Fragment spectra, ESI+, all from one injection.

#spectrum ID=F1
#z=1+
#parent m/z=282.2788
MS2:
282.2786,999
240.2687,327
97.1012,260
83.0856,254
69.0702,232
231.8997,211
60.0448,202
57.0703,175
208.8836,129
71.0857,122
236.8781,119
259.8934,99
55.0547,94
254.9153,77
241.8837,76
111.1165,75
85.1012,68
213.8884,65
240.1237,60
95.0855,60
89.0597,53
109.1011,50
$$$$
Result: The ion is C18H36NO+. RT = 11.8 min.
Assigned peaks: 55.0547: C4H7+; 57.0703: C4H9+; 60.0448: C2H6NO+; 69.0702: C5H9+; 71.0857: C5H11+; 83.0856: C6H11+; 85.1012: C6H13+; 95.0855: C7H11+; 97.1012: C7H13+; 109.1011: C8H13+; 111.1165: C8H15+; 240.2687: C16H34N+ (C2H2O lost); 282.2786: precursor
Ranked candidates: CCCCCCC=CCCCCCCCCNC(C)=O as [M+H]+ (in silico) (9%); N-[(2S,3R)-3-hydroxyhexadecan-2-yl]acetamide, CCCCCCCCCCCCCC(O)C(C)NC(C)=O as [M+H-H2O]+ (3%); none of these (88%)

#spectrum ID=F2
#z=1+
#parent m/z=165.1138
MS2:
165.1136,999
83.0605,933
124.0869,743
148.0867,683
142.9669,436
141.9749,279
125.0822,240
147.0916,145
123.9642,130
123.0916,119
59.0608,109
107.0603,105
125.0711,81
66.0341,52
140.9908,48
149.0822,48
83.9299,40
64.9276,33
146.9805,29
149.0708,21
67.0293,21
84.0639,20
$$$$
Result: The ion is C8H13N4+. RT = 11.8 min.
Assigned peaks: 59.0608: C2H7N2+; 66.0341: C4H4N+ (C4H9N3 lost); 83.0605: C4H7N2+ (C4H6N2 lost); 107.0603: C6H7N2+ (C2H6N2 lost); 123.0916: C7H11N2+ (CH2N2 lost); 124.0869: C6H10N3+ (C2H3N lost); 125.0822: C5H9N4+ (C3H4 lost); 148.0867: C8H10N3+ (NH3 lost); 149.0822: C7H9N4+ (CH4 lost); 165.1136: precursor

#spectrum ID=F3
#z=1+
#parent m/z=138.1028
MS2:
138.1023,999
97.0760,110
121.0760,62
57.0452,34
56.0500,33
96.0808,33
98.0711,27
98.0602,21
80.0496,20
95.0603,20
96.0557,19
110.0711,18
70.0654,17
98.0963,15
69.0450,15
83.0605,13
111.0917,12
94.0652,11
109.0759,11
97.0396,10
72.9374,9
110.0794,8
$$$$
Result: The ion is C7H12N3+. RT = 11.8 min.
Assigned peaks: 56.0500: C3H6N+ (C4H6N2 lost); 57.0452: C2H5N2+ (C5H7N lost); 69.0450: C3H5N2+ (C4H7N lost); 70.0654: C4H8N+ (C3H4N2 lost); 80.0496: C5H6N+ (C2H6N2 lost); 83.0605: C4H7N2+ (C3H5N lost); 94.0652: C6H8N+ (CH4N2 lost); 95.0603: C5H7N2+ (C2H5N lost); 96.0557: C4H6N3+ (C3H6 lost); 96.0808: C6H10N+ (CH2N2 lost); 97.0760: C5H9N2+ (C2H3N lost); 98.0711: C4H8N3+ (C3H4 lost); 98.0963: C6H12N+ (CN2 lost); 109.0759: C6H9N2+ (CH3N lost); 110.0711: C5H8N3+ (C2H4 lost); 111.0917: C6H11N2+ (HCN lost); 121.0760: C7H9N2+ (NH3 lost); 138.1023: precursor

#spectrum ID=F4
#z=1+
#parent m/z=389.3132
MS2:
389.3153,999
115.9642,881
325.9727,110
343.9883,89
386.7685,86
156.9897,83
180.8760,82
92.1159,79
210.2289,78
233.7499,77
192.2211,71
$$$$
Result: No annotation. RT = 11.4 min

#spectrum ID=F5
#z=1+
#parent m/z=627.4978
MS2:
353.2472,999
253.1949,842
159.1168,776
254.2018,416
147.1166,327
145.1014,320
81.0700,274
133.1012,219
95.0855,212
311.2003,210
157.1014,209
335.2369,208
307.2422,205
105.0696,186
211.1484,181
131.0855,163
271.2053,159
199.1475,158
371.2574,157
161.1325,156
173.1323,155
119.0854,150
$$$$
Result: Tentative composition C40H67O5+. RT = 10.1 min.
Assigned peaks: 81.0700: C6H9+; 95.0855: C7H11+; 105.0696: C8H9+; 119.0854: C9H11+; 131.0855: C10H11+; 133.1012: C10H13+; 145.1014: C11H13+; 147.1166: C11H15+; 157.1014: C12H13+; 159.1168: C12H15+; 161.1325: C12H17+; 173.1323: C13H17+; 199.1475: C15H19+; 211.1484: C16H19+; 253.1949: C19H25+; 271.2053: C19H27O+; 307.2422: C23H31+; 311.2003: C21H27O2+; 335.2369: C24H31O+; 353.2472: C24H33O2+; 371.2574: C24H35O3+
Ranked candidates for C40H66O5 [M+H]+: CCCCCCCCCCCCCCCC(=O)OC1CCC2(C)C(CC(=O)C3C2CCC2(C)C(C(C)C=CC(=O)O)CCC32)C1 (in silico) (10%); none of these (90%)

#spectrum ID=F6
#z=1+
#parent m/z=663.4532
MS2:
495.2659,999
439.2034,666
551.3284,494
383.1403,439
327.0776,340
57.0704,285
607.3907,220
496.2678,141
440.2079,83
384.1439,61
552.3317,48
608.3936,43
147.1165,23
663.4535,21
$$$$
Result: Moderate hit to Tris(2,4-di-tert-butylphenyl)phosphate, CC(C)(C)c1ccc(OP(=O)(Oc2ccc(C(C)(C)C)cc2C(C)(C)C)Oc2ccc(C(C)(C)C)cc2C(C)(C)C)c(C(C)(C)C)c1; C42H63O4P as [M+H]+. The formula is firmer than the structure. Compound class: Organic phosphoric acids and derivatives. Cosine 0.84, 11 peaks. RT = 10.6 min.
Assigned peaks: 327.0776: C18H16O4P+; 383.1403: C22H24O4P+; 439.2034: C26H32O4P+; 495.2659: C30H40O4P+; 551.3284: C34H48O4P+; 607.3907: C38H56O4P+ (C4H8 lost); 663.4535: precursor

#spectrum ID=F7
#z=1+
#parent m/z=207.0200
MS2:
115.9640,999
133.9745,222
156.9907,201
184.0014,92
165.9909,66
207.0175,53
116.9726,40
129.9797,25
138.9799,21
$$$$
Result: No annotation. RT = 11.4 min

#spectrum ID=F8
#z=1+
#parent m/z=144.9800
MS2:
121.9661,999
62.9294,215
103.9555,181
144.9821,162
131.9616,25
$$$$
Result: Unknown. RT = 10.0 min

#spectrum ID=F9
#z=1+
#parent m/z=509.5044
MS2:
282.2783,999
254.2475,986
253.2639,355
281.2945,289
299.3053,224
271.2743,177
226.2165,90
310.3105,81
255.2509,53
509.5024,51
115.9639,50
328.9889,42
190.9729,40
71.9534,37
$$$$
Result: C32H65N2O2+; most likely C32H64N2O2 as [M+H]+. No structure assigned. RT = 10.3 min.
Assigned peaks: 226.2165: C14H28NO+; 253.2639: C16H33N2+; 254.2475: C16H32NO+; 271.2743: C16H35N2O+; 281.2945: C18H37N2+; 282.2783: C18H36NO+; 299.3053: C18H39N2O+; 310.3105: C20H40NO+; 509.5024: precursor
Ranked candidates for C32H64N2O2 [M+H]+: N-[2-(tetradecanoylamino)ethyl]hexadecanamide, CCCCCCCCCCCCCCCC(=O)NCCNC(=O)CCCCCCCCCCCCC (50%); none of these (50%)

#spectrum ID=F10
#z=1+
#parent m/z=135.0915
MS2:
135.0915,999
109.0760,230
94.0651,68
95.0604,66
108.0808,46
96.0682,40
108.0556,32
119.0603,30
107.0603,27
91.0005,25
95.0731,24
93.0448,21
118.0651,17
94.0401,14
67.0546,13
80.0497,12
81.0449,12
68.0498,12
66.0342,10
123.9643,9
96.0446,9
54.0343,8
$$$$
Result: The ion is C8H11N2+. RT = 11.8 min.
Assigned peaks: 66.0342: C4H4N+ (C4H7N lost); 67.0546: C5H7+ (C3H4N2 lost); 68.0498: C4H6N+ (C4H5N lost); 80.0497: C5H6N+ (C3H5N lost); 81.0449: C4H5N2+ (C4H6 lost); 93.0448: C5H5N2+ (C3H6 lost); 94.0651: C6H8N+ (C2H3N lost); 95.0604: C5H7N2+ (C3H4 lost); 107.0603: C6H7N2+ (C2H4 lost); 108.0808: C7H10N+ (HCN lost); 109.0760: C6H9N2+ (C2H2 lost); 118.0651: C8H8N+ (NH3 lost); 119.0603: C7H7N2+ (CH4 lost); 135.0915: precursor

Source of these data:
Sample origin: Mus musculus
Instrument: Q Exactive
Preparation in this study: Serum extracted with methanol-water (4:1), with sulfonamide internal standards; reverse-phase C18 LC, Q Exactive, positive electrospray.
Study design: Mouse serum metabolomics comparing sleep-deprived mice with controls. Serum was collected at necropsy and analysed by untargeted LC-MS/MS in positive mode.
Strain: C57BL/6N
Method: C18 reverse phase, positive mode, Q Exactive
Material: serum
Extract: methanol-water (4:1)
Treatment: control (no sleep deprivation)
Health: healthy
Title: ONR Primary - plasma
Accession: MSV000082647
